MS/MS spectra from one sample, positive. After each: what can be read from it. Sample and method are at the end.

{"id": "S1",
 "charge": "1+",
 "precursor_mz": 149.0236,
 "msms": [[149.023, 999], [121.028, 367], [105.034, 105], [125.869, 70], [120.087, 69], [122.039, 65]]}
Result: The ion is C8H5O3+. Eluted at 8.0 min.

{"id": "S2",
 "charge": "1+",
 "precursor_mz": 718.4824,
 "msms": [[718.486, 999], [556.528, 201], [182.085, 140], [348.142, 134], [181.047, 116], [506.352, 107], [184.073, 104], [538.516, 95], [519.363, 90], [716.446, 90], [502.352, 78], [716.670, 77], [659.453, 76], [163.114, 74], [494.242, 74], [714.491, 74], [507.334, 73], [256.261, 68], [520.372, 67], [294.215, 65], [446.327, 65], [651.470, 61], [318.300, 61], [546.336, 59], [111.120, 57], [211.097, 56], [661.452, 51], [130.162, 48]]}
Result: The ion is best explained as C41H69NO7P+. Eluted at 11.1 min.

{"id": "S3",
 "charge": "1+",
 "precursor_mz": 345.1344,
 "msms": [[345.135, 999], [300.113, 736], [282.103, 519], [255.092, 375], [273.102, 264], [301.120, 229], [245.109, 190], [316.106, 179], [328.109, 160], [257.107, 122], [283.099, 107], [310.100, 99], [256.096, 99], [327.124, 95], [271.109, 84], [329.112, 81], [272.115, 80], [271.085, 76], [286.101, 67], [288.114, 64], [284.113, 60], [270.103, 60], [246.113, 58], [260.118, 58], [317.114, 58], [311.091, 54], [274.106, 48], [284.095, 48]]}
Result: Likely formula C20H16N4O2 ([M+H]+, ion C20H17N4O2+). Eluted at 3.7 min.

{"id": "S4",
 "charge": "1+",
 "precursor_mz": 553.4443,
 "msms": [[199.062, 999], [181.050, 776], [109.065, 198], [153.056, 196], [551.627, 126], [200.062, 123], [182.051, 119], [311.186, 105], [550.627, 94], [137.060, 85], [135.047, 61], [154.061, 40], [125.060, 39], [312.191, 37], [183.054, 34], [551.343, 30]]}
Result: Likely formula C33H60O6 ([M+H]+, ion C33H61O6+). Eluted at 12.0 min.
Possible structures for C33H60O6 [M+H]+ (probability): tris(2-ethylhexyl) cyclohexane-1,2,4-tricarboxylate, CCCCC(CC)COC(=O)C1CCC(C(=O)OCC(CC)CCCC)C(C(=O)OCC(CC)CCCC)C1, p=0.18; tris(2-ethylhexyl) cyclohexane-1,2,3-tricarboxylate, CCCCC(CC)COC(=O)C1CCCC(C(=O)OCC(CC)CCCC)C1C(=O)OCC(CC)CCCC, p=0.13; trioctyl cyclohexane-1,3,5-tricarboxylate, CCCCCCCCOC(=O)C1CC(C(=O)OCCCCCCCC)CC(C(=O)OCCCCCCCC)C1, p=0.06; tris(2-ethylhexyl) cyclohexane-1,3,5-tricarboxylate, CCCCC(CC)COC(=O)C1CC(C(=O)OCC(CC)CCCC)CC(C(=O)OCC(CC)CCCC)C1, p=0.04; tris(6-methylheptyl) cyclohexane-1,3,5-tricarboxylate, CC(C)CCCCCOC(=O)C1CC(C(=O)OCCCCCC(C)C)CC(C(=O)OCCCCCC(C)C)C1, p=0.03; not listed, p=0.56

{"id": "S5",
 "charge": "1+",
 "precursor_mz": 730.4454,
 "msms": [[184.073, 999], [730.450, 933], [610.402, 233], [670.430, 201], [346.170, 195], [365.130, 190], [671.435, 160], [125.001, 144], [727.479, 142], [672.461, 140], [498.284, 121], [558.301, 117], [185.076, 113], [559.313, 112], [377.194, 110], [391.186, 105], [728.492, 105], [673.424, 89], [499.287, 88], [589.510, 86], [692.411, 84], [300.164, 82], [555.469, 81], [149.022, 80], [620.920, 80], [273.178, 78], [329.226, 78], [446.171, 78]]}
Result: Level 4: C41H65NO8P+. Eluted at 9.9 min.

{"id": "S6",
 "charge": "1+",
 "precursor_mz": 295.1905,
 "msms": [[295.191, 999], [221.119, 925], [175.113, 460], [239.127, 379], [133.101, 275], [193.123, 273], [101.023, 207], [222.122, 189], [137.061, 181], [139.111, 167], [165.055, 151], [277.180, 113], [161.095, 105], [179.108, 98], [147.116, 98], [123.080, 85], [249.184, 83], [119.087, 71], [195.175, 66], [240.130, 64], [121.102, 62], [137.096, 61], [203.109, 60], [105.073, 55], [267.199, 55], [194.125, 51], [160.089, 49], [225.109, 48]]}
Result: Likely formula C17H26O4 ([M+H]+, ion C17H27O4+). Eluted at 6.6 min.

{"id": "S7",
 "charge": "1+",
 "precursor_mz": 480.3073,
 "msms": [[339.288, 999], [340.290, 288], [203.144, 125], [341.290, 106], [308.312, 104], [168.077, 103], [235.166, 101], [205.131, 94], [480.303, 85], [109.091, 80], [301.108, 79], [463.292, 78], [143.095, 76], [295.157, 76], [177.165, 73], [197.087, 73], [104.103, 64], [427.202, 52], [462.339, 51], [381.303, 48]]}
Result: Level 3: LPE 18:1 | C23H46NO7P | [M+H]+. The chain is known only by its carbons and double bonds. Eluted at 7.6 min.

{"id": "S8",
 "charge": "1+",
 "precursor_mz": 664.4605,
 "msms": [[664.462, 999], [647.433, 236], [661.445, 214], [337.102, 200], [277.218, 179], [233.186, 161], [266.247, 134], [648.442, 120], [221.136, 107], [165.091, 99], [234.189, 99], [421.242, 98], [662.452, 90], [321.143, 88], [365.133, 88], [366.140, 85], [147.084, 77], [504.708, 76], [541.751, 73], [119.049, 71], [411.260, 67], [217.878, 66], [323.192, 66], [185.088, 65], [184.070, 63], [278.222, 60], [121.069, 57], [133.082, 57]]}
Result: Best formula C33H63N5O7 as [M+Na]+; not identified further. Eluted at 7.6 min.

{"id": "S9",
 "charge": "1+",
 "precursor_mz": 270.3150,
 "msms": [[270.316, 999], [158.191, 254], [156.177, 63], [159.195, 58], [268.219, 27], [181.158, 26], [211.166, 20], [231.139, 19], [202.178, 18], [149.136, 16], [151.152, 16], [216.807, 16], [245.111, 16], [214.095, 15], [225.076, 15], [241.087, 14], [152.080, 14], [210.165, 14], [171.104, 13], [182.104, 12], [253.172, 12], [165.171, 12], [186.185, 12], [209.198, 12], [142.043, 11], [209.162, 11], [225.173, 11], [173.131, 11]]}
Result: The ion is C18H40N+. Class: Organonitrogen compounds. Eluted at 7.1 min.

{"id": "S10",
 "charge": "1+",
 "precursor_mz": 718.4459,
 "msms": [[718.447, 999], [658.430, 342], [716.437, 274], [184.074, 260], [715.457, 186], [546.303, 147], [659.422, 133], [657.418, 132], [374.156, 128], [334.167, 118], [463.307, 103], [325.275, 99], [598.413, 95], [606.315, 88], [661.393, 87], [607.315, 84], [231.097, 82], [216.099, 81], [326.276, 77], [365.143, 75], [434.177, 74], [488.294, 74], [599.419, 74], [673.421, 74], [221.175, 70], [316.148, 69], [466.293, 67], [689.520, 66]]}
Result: Level 3: PC 32:8 | C40H64NO8P | [M+H]+. Sum composition; the individual chains are not resolved. Eluted at 9.6 min.

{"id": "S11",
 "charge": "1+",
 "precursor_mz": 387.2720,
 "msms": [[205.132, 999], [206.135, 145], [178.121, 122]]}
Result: The ion is C20H36N4NaO2+. Eluted at 4.1 min.

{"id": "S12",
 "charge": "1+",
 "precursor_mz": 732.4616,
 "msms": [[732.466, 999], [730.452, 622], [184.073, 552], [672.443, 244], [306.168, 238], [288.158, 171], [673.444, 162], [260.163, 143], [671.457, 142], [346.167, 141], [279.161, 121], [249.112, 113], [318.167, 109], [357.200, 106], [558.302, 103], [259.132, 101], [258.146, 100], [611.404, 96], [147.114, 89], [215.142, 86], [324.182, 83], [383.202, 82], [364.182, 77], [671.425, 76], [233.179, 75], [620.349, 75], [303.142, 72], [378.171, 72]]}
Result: Level 4: C41H67NO8P+. Eluted at 10.3 min.

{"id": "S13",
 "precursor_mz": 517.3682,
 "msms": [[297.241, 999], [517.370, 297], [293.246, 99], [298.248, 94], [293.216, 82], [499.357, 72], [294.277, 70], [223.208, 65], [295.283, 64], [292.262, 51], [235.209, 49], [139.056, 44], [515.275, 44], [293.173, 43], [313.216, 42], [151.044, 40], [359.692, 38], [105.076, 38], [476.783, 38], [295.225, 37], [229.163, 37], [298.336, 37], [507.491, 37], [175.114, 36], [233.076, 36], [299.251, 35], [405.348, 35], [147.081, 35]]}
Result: No confident match or formula. Eluted at 8.4 min.

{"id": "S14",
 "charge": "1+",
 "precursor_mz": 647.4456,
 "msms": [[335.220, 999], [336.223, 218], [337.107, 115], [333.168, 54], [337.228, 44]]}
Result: The ion is C36H64NaO8+. Eluted at 9.3 min.

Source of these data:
Source: Tunicata
Acquired on: Bruker Maxis qTOF
Preparation in this study: Tunicate extracts analysed on a Bruker Maxis qTOF mass spectrometer.
Sample metadata: method: Bruker Maxis qTOF; material: tunicate extract; setting: South Africa marine collection
Study: South African Tunicate Collection
Keywords: Tunicates
Accession: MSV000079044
